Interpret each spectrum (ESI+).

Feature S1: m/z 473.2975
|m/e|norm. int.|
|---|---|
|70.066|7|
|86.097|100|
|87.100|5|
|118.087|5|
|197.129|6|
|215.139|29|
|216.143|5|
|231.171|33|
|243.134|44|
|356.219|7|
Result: Ion C22H41N4O7+, likely [M+H]+ of C22H40N4O7; structure open. It comes off at 4.2 min.
Peaks: m/z 70.066 C4H8N+; m/z 86.097 C5H12N+; m/z 118.087 C5H12NO2+; m/z 197.129 C10H17N2O2+; m/z 215.139 C10H19N2O3+; m/z 231.171 C11H23N2O3+; m/z 243.134 C11H19N2O4+; m/z 356.219 C17H30N3O5+ loss of C5H11NO2

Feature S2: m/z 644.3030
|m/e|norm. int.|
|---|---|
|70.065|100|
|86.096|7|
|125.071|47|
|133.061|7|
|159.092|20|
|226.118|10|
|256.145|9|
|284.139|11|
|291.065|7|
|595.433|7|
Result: Ion C30H42N7O9+, likely [M+H]+ of C30H41N7O9; structure open. It comes off at 3.8 min.
Peaks: m/z 70.065 C4H8N+; m/z 86.096 C5H12N+; m/z 125.071 C6H9N2O+; m/z 133.061 C4H9N2O3+; m/z 159.092 C10H11N2+; m/z 226.118 C10H16N3O3+; m/z 256.145 C15H18N3O+; m/z 284.139 C16H18N3O2+; m/z 291.065 C18H11O4+

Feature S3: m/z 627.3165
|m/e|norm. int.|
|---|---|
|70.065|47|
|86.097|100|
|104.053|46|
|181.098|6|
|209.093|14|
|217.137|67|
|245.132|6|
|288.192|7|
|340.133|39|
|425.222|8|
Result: Ion C28H47N6O8S+, likely [M+H]+ of C28H46N6O8S; structure open. Likely class: Polypeptides. It comes off at 4.8 min.
Peaks: m/z 70.065 C4H8N+; m/z 86.097 C5H12N+; m/z 104.053 C4H10NS+; m/z 181.098 C9H13N2O2+; m/z 209.093 C10H13N2O3+; m/z 217.137 C10H21N2OS+; m/z 288.192 C13H26N3O4+
Structure candidates for C28H46N6O8S [M+H]+, most likely first: 18% CCC(C)C(NC(=O)C(CCSC)NC(=O)C1CCCN1C(=O)C1CCC(=O)N1)C(=O)NCC(=O)NC(C(=O)O)C(C)C (in silico); 82% something else

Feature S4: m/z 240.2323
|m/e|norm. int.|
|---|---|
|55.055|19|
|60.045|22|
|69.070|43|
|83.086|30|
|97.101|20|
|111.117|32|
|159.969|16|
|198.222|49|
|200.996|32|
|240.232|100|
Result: Ion formula C15H30NO+; adduct and structure open. It comes off at 6.1 min.
Peaks: m/z 55.055 C4H7+ loss of C11H23NO; m/z 60.045 C2H6NO+ loss of C13H24; m/z 69.070 C5H9+ loss of C10H21NO; m/z 83.086 C6H11+ loss of C9H19NO; m/z 97.101 C7H13+ loss of C8H17NO; m/z 111.117 C8H15+ loss of C7H15NO; m/z 198.222 C13H28N+ loss of C2H2O; m/z 240.232 precursor

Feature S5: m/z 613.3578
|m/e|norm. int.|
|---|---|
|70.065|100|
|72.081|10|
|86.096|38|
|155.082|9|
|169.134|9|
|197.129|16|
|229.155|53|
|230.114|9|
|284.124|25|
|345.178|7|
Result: Ion C28H49N6O9+, likely [M+H]+ of C28H48N6O9; structure open. It comes off at 3.8 min.
Peaks: m/z 70.065 C4H8N+; m/z 72.081 C4H10N+; m/z 86.096 C5H12N+; m/z 155.082 C7H11N2O2+; m/z 169.134 C9H17N2O+; m/z 197.129 C10H17N2O2+; m/z 229.155 C11H21N2O3+; m/z 230.114 C9H16N3O4+; m/z 284.124 C12H18N3O5+; m/z 345.178 C14H25N4O6+

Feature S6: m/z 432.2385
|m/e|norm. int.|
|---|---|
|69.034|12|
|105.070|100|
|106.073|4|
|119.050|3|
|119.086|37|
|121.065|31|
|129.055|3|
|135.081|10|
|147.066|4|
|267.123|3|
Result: Ion C24H34NO6+, likely [M+NH4]+ of C24H30O6; structure open. It comes off at 6.2 min.
Peaks: m/z 69.034 C4H5O+; m/z 105.070 C8H9+; m/z 119.086 C9H11+; m/z 121.065 C8H9O+; m/z 135.081 C9H11O+

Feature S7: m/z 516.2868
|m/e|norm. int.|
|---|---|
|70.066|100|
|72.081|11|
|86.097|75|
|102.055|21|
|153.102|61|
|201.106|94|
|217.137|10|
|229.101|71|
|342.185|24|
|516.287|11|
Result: Ion C23H42N5O6S+, likely [M+H]+ of C23H41N5O6S; structure open. It comes off at 4.1 min.
Peaks: m/z 70.066 C4H8N+; m/z 72.081 C4H10N+; m/z 86.097 C5H12N+; m/z 102.055 C4H8NO2+; m/z 153.102 C8H13N2O+; m/z 201.106 C9H17N2OS+; m/z 217.137 C10H21N2OS+; m/z 342.185 C16H28N3O3S+ loss of C7H14N2O3; m/z 516.287 precursor
Structure candidates for C23H41N5O6S [M+H]+, most likely first: 13% CSCCC(NC(=O)C1CCCN1)C(=O)NC(CC(C)C)C(=O)NCC(=O)NC(C(=O)O)C(C)C (in silico); 3% CCC(C)C(NC(=O)C(CCSC)NC(=O)C1CCCN1)C(=O)NCC(=O)NC(C(=O)O)C(C)C (in silico); 84% something else

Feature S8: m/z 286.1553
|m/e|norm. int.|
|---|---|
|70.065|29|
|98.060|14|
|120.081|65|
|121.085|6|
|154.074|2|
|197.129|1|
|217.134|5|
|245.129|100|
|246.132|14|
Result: Ion formula probably C16H20N3O2+. It comes off at 4.3 min.
Peaks: m/z 70.065 C4H8N+; m/z 98.060 C5H8NO+ loss of C11H12N2O; m/z 120.081 C8H10N+ loss of C8H10N2O2; m/z 217.134 C13H17N2O+ loss of C3H3NO; m/z 245.129 C14H17N2O2+ loss of C2H3N

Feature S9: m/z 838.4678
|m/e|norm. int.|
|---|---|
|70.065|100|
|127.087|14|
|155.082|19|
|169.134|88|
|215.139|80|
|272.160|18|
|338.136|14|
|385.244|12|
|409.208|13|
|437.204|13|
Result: Ion C38H64N9O12+, likely [M+NH4]+ of C38H60N8O12; structure open. It comes off at 4.8 min.
Peaks: m/z 70.065 C4H8N+; m/z 127.087 C6H11N2O+; m/z 155.082 C7H11N2O2+; m/z 169.134 C9H17N2O+; m/z 215.139 C10H19N2O3+; m/z 272.160 C12H22N3O4+
Structure candidates for C38H60N8O12 [M+NH4]+, most likely first: 21% CC(C)CC(NC(=O)C(NC(=O)C1CCCN1C(=O)C(CCC(=O)O)NC(=O)C1CCC(=O)N1)C(C)C)C(=O)NCC(=O)N1CCCC1C(=O)NC(C(=O)O)C(C)C (in silico); 79% something else

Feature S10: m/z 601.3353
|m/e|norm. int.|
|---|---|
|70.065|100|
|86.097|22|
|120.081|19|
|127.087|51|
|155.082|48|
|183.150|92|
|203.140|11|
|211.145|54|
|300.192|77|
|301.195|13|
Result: Ion C30H45N6O7+, likely [M+H]+ of C30H44N6O7; structure open. It comes off at 4.5 min.
Peaks: m/z 70.065 C4H8N+; m/z 86.097 C5H12N+; m/z 120.081 C8H10N+; m/z 127.087 C6H11N2O+; m/z 155.082 C7H11N2O2+; m/z 183.150 C10H19N2O+; m/z 203.140 C9H19N2O3+; m/z 211.145 C11H19N2O2+; m/z 300.192 C14H26N3O4+
Structure candidates for C30H44N6O7 [M+H]+, most likely first: 8% CC(C)CC(NC(=O)C1CCCN1C(=O)C(Cc1ccccc1)NC(=O)C1CCCN1C(=O)CN)C(=O)NC(C)C(=O)O (in silico); 4% CCC(C)C(NC(=O)C1CCCN1C(=O)C(Cc1ccccc1)NC(=O)C1CCCN1C(=O)CN)C(=O)NC(C)C(=O)O (in silico); 88% something else

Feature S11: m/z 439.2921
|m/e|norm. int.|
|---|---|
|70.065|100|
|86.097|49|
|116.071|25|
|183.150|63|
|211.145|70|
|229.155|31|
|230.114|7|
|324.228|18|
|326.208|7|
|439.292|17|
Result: Ion C22H39N4O5+, likely [M+H]+ of C22H38N4O5; structure open. Likely class: Polypeptides. It comes off at 4.2 min.
Peaks: m/z 70.065 C4H8N+; m/z 86.097 C5H12N+; m/z 116.071 C5H10NO2+; m/z 183.150 C10H19N2O+; m/z 211.145 C11H19N2O2+; m/z 229.155 C11H21N2O3+; m/z 230.114 C9H16N3O4+; m/z 324.228 C17H30N3O3+ loss of C5H9NO2; m/z 326.208 C16H28N3O4+ loss of C6H11NO; m/z 439.292 precursor
Structure candidates for C22H38N4O5 [M+H]+, most likely first: 4% CC(C)CC(N)C(=O)N1CCCC1C(=O)N1CCCC1C(=O)NC(CC(C)C)C(=O)O; 4% CCC(C)C(NC(=O)C1CCCN1C(=O)C1CCCN1C(=O)C(N)CC(C)C)C(=O)O (in silico); 3% CCC(C)C(N)C(=O)N1CCCC1C(=O)N1CCCC1C(=O)NC(C(=O)O)C(C)CC (in silico); 3% CCC(C)C(N)C(=O)N1CCCC1C(=O)N1CCCC1C(=O)NC(CC(C)C)C(=O)O (in silico); 86% something else

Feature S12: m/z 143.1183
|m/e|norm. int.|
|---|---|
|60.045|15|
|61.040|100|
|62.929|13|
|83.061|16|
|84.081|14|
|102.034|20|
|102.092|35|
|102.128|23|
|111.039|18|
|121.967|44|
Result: Ion formula C7H15N2O+; adduct and structure open. It comes off at 6.2 min.
Peaks: m/z 60.045 C2H6NO+ loss of C5H9N; m/z 83.061 C4H7N2+ loss of C3H8O; m/z 84.081 C5H10N+ loss of C2H5NO; m/z 102.092 C5H12NO+ loss of C2H3N

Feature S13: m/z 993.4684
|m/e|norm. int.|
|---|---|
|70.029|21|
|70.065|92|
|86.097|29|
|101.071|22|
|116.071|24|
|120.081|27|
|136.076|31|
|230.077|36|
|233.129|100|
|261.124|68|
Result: Ion C47H65N10O14+, likely [M+H]+ of C47H64N10O14; structure open. It comes off at 4.9 min.
Peaks: m/z 70.029 C3H4NO+; m/z 70.065 C4H8N+; m/z 86.097 C5H12N+; m/z 101.071 C4H9N2O+; m/z 116.071 C5H10NO2+; m/z 120.081 C8H10N+; m/z 136.076 C8H10NO+; m/z 230.077 C8H12N3O5+; m/z 233.129 C13H17N2O2+; m/z 261.124 C14H17N2O3+

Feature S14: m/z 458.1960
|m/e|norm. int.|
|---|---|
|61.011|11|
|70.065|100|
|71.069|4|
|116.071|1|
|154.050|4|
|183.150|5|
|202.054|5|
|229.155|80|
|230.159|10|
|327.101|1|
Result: Ion formula C20H32N3O7S+; adduct and structure open. Likely class: Carboxylic acids and derivatives. It comes off at 5.1 min.
Peaks: m/z 61.011 C2H5S+; m/z 70.065 C4H8N+; m/z 183.150 C10H19N2O+; m/z 202.054 C8H12NO3S+; m/z 229.155 C11H21N2O3+

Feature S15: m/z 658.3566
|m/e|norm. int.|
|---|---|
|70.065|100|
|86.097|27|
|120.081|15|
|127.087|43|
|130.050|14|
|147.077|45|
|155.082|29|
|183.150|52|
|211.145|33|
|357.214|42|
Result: Ion C32H48N7O8+, likely [M+H]+ of C32H47N7O8; structure open. Likely class: Polypeptides. It comes off at 4.2 min.
Peaks: m/z 70.065 C4H8N+; m/z 86.097 C5H12N+; m/z 120.081 C8H10N+; m/z 127.087 C6H11N2O+; m/z 130.050 C5H8NO3+; m/z 147.077 C5H11N2O3+; m/z 155.082 C7H11N2O2+; m/z 183.150 C10H19N2O+; m/z 211.145 C11H19N2O2+; m/z 357.214 C16H29N4O5+

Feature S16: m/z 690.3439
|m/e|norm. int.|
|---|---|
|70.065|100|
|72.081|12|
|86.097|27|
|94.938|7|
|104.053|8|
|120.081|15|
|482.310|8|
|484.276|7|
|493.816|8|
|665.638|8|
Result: Ion C30H49N7NaO10+, likely [M+Na]+ of C30H49N7O10; structure open. Another ion of the same compound would help confirm this. It comes off at 4.1 min.
Peaks: m/z 70.065 C4H8N+; m/z 72.081 C4H10N+; m/z 86.097 C5H12N+; m/z 120.081 C8H10N+; m/z 484.276 C20H39N5NaO7+

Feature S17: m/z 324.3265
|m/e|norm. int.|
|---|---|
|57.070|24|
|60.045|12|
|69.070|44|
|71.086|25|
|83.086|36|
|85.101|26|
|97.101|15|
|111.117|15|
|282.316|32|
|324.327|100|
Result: Ion formula C21H42NO+; adduct and structure open. It comes off at 6.3 min.
Peaks: m/z 57.070 C4H9+; m/z 60.045 C2H6NO+; m/z 69.070 C5H9+; m/z 71.086 C5H11+; m/z 83.086 C6H11+; m/z 85.101 C6H13+; m/z 97.101 C7H13+; m/z 111.117 C8H15+; m/z 282.316 C19H40N+ loss of C2H2O; m/z 324.327 precursor

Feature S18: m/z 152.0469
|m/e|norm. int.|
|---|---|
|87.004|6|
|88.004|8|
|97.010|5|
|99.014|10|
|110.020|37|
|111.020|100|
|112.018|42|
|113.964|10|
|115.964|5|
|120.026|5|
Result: Unknown. It comes off at 6.1 min.

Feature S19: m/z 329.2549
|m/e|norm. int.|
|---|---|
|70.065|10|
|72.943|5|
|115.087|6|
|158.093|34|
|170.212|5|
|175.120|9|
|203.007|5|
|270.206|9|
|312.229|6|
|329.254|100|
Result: Ion C16H33N4O3+, likely [M+H]+ of C16H32N4O3; structure open. Likely class: Carboxylic acids and derivatives. It comes off at 5.8 min.
Peaks: m/z 70.065 C4H8N+; m/z 115.087 C5H11N2O+; m/z 158.093 C6H12N3O2+ loss of C10H21NO; m/z 175.120 C6H15N4O2+ loss of C10H18O; m/z 270.206 C15H28NO3+ loss of CH5N3; m/z 312.229 C16H30N3O3+ loss of NH3; m/z 329.254 precursor

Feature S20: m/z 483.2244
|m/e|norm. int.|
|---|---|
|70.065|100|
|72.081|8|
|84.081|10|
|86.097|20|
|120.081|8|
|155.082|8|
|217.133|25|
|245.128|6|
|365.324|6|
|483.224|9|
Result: Ion C20H36N4NaO6S+, likely [M+Na]+ of C20H36N4O6S; structure open. Likely class: Carboxylic acids and derivatives. Another ion of the same compound would help confirm this. It comes off at 3.8 min.
Peaks: m/z 70.065 C4H8N+; m/z 72.081 C4H10N+; m/z 84.081 C5H10N+; m/z 86.097 C5H12N+; m/z 120.081 C8H10N+; m/z 155.082 C7H11N2O2+; m/z 217.133 C13H17N2O+; m/z 483.224 precursor

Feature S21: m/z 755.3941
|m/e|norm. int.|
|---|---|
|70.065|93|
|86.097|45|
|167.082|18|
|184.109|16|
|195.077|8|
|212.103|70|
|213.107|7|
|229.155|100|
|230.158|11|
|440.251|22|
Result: Ion C33H55N8O12+, likely [M+H]+ of C33H54N8O12; structure open. It comes off at 4.1 min.
Peaks: m/z 70.065 C4H8N+; m/z 86.097 C5H12N+; m/z 167.082 C8H11N2O2+; m/z 184.109 C8H14N3O2+; m/z 195.077 C9H11N2O3+; m/z 212.103 C9H14N3O3+; m/z 229.155 C11H21N2O3+

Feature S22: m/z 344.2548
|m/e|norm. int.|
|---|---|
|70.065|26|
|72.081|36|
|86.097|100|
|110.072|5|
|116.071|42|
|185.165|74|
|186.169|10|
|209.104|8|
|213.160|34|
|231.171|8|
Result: Ion C17H34N3O4+, likely [M+H]+ of C17H33N3O4; structure open. It comes off at 4.0 min.
Peaks: m/z 70.065 C4H8N+; m/z 72.081 C4H10N+; m/z 86.097 C5H12N+; m/z 110.072 C5H8N3+; m/z 116.071 C5H10NO2+; m/z 185.165 C10H21N2O+ loss of C7H13NO3; m/z 213.160 C11H21N2O2+ loss of C6H13NO2; m/z 231.171 C11H23N2O3+ loss of C6H11NO

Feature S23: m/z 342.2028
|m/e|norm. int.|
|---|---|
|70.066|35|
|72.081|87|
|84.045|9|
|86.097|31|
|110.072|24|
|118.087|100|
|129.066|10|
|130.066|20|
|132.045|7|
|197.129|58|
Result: Ion formula C16H28N3O5+; adduct and structure open. It comes off at 4.0 min.
Peaks: m/z 70.066 C4H8N+; m/z 72.081 C4H10N+; m/z 84.045 C4H6NO+; m/z 86.097 C5H12N+; m/z 110.072 C5H8N3+; m/z 118.087 C5H12NO2+; m/z 129.066 C5H9N2O2+; m/z 130.066 C9H8N+; m/z 132.045 C8H6NO+; m/z 197.129 C10H17N2O2+ loss of C6H11NO3

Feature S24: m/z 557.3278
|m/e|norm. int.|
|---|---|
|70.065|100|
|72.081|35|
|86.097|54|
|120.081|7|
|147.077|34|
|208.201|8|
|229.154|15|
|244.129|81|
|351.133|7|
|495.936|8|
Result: Ion C25H45N6O8+, likely [M+H]+ of C25H44N6O8; structure open. Likely class: Polypeptides. It comes off at 3.8 min.
Peaks: m/z 70.065 C4H8N+; m/z 72.081 C4H10N+; m/z 86.097 C5H12N+; m/z 120.081 C8H10N+; m/z 147.077 C5H11N2O3+; m/z 229.154 C11H21N2O3+; m/z 244.129 C10H18N3O4+

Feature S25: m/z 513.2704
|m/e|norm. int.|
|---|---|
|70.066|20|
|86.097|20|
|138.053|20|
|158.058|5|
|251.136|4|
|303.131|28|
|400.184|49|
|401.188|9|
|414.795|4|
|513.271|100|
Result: Ion C25H38N4NaO6+, likely [M+Na]+ of C25H38N4O6; structure open. It comes off at 4.0 min.
Peaks: m/z 70.066 C4H8N+; m/z 86.097 C5H12N+; m/z 138.053 C5H9NNaO2+; m/z 158.058 C8H9NNaO+; m/z 251.136 C8H19N4O5+; m/z 400.184 C19H27N3NaO5+ loss of C6H11NO; m/z 513.271 precursor
Structure candidates for C25H38N4O6 [M+Na]+, most likely first: 12% tyrosyl-l-valyl-l-prolyl-l-leucine, CC(C)CC(NC(=O)C1CCCN1C(=O)C(NC(=O)C(N)Cc1ccc(O)cc1)C(C)C)C(=O)O; 4% CCC(C)C(NC(=O)C1CCCN1C(=O)C(NC(=O)C(N)Cc1ccc(O)cc1)C(C)C)C(=O)O (in silico); 84% something else

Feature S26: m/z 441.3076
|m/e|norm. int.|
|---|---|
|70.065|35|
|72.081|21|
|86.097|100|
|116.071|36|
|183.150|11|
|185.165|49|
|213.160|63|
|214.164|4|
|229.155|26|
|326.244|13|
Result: Ion C22H41N4O5+, likely [M+H]+ of C22H40N4O5; structure open. It comes off at 4.4 min.
Peaks: m/z 70.065 C4H8N+; m/z 72.081 C4H10N+; m/z 86.097 C5H12N+; m/z 116.071 C5H10NO2+; m/z 183.150 C10H19N2O+; m/z 185.165 C10H21N2O+; m/z 213.160 C11H21N2O2+; m/z 229.155 C11H21N2O3+; m/z 326.244 C17H32N3O3+ loss of C5H9NO2

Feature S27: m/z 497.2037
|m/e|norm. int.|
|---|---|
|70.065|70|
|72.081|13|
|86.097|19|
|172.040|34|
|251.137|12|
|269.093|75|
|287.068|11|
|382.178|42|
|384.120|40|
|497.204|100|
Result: Ion C20H34N4NaO7S+, likely [M+Na]+ of C20H34N4O7S; structure open. It comes off at 3.8 min.
Peaks: m/z 70.065 C4H8N+; m/z 72.081 C4H10N+; m/z 86.097 C5H12N+; m/z 251.137 C11H20N2NaO3+; m/z 382.178 C16H29N3NaO4S+ loss of C4H5NO3; m/z 384.120 C14H23N3NaO6S+ loss of C6H11NO; m/z 497.204 precursor

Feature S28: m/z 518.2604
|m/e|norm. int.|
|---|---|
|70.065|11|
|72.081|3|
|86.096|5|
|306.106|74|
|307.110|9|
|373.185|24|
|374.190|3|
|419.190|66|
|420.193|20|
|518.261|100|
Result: Ion C23H37N5NaO7+, likely [M+Na]+ of C23H37N5O7; structure open. Likely class: Polypeptides. It comes off at 4.1 min.
Peaks: m/z 70.065 C4H8N+; m/z 72.081 C4H10N+; m/z 86.096 C5H12N+; m/z 306.106 C12H17N3NaO5+; m/z 373.185 C17H26N4NaO4+ loss of C6H11NO3; m/z 419.190 C18H28N4NaO6+ loss of C5H9NO; m/z 518.261 precursor
Structure candidates for C23H37N5O7 [M+Na]+, most likely first: 15% CCC(C)C(NC(=O)C1CCCN1C(=O)CNC(=O)C1CCC(=O)N1)C(=O)NC(C(=O)O)C(C)C (in silico); 7% CC(C)CC(NC(=O)C1CCCN1C(=O)CNC(=O)C1CCC(=O)N1)C(=O)NC(C(=O)O)C(C)C (in silico); 78% something else

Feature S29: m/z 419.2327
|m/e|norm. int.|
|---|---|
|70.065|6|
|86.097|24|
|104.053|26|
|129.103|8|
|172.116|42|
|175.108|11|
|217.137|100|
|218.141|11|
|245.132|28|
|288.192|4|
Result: Ion C18H35N4O5S+, likely [M+H]+ of C18H34N4O5S; structure open. It comes off at 3.8 min.
Peaks: m/z 70.065 C4H8N+; m/z 86.097 C5H12N+; m/z 104.053 C4H10NS+; m/z 129.103 C6H13N2O+; m/z 172.116 C9H18NS+; m/z 175.108 C7H15N2O3+; m/z 217.137 C10H21N2OS+; m/z 245.132 C11H21N2O2S+ loss of C7H14N2O3; m/z 288.192 C13H26N3O4+ loss of C5H9NOS
Structure candidates for C18H34N4O5S [M+H]+, most likely first: 7% CSCCC(N)C(=O)NC(CC(C)C)C(=O)NCC(=O)NC(C(=O)O)C(C)C (in silico); 5% CCC(C)C(NC(=O)C(N)CCSC)C(=O)NCC(=O)NC(C(=O)O)C(C)C (in silico); 88% something else

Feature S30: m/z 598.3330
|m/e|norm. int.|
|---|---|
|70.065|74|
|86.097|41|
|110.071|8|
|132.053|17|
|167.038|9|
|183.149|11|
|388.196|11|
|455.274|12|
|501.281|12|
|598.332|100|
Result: Ion C28H45N7NaO6+, likely [M+Na]+ of C28H45N7O6; structure open. Another ion of the same compound would help confirm this. It comes off at 3.9 min.
Peaks: m/z 70.065 C4H8N+; m/z 86.097 C5H12N+; m/z 110.071 C5H8N3+; m/z 132.053 C5H7N3Na+; m/z 183.149 C10H19N2O+; m/z 455.274 C22H36N6NaO3+ loss of C6H9NO3; m/z 501.281 C23H38N6NaO5+ loss of C5H7NO; m/z 598.332 precursor

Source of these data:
Sample origin: Staphylococcus aureus
Mass spectrometer: Q Exactive
Preparation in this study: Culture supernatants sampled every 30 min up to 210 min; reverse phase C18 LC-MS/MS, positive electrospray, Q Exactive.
Sample: time: 030 min; material: culture supernatant; method: C18 reverse phase, positive mode, Q Exactive; medium: cation-adjusted Mueller-Hinton broth
Dataset: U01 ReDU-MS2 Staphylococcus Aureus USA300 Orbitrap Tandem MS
Keywords: RPMI, CA-MHB, Exo-metabolomics
MassIVE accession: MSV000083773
